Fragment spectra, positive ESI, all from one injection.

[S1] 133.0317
strong (>30%): 44.979 [CHS+ loss of C4H8O2] 61.011 [C2H5S+ loss of C3H4O2] 87.026 [C4H7S+ loss of CH2O2] 133.032 [C5H9O2S+ (precursor)]
medium (5-30%): 44.977 47.930 57.033 [C3H5O+ loss of C2H4OS] 58.995 [C2H3S+ loss of C3H6O2] 85.028 [C4H5O2+ loss of CH4S] 87.100
What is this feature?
Composition C5H9O2S+; not identified further. Observed at 15.4 min. CE 50.

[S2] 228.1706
strong (>30%): 70.065 [C4H8N+] 72.081 [C4H10N+] 84.081 [C5H10N+] 85.040 [C3H5N2O+] 112.076 [C6H10NO+] 127.087 [C6H11N2O+] 153.879 183.149 [C10H19N2O+ loss of CH3NO] 211.145 [C11H19N2O2+ loss of NH3] 224.251
Which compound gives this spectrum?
Composition C11H22N3O2+; not identified further. Class: Carboxylic acids and derivatives. Observed at 15.4 min. CE 50.
Structure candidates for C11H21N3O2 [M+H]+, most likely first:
- 3-(4-aminobutyl)-6-propan-2-ylpiperazine-2,5-dione, CC(C)C1NC(=O)C(CCCCN)NC1=O (in silico), p=0.10
- not listed, p=0.90

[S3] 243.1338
strong (>30%): 84.081 [C5H10N+] 98.096 [C6H12N+]
medium (5-30%): 59.079 70.065 [C4H8N+] 98.060 [C5H8NO+] 98.919
What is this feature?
Composition C11H19N2O4+; not identified further. Observed at 15.4 min. CE 50.

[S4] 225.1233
strong (>30%): 58.065 [C3H8N+] 84.044 [C4H6NO+] 86.096 [C5H12N+] 168.070
medium (5-30%): 59.078 70.065 [C4H8N+] 123.904
Which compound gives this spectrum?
Composition C11H17N2O3+; not identified further. Observed at 15.4 min. CE 50.

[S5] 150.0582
strong (>30%): 56.049 [C3H6N+ loss of C2H6O2S] 61.011 [C2H5S+ loss of C3H7NO2] 104.053 [C4H10NS+ loss of CH2O2]
medium (5-30%): 87.027 102.055 [C4H8NO2+ loss of CH4S] 133.032 [C5H9O2S+ loss of NH3]
Which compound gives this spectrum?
[M+H]+ of Methionine (C5H11NO2S); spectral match. OC(=O)C(N)CCSC. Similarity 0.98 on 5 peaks. Observed at 15.4 min. CE 50.

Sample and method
Acquired on: Thermo Orbitrap Exploris 240
This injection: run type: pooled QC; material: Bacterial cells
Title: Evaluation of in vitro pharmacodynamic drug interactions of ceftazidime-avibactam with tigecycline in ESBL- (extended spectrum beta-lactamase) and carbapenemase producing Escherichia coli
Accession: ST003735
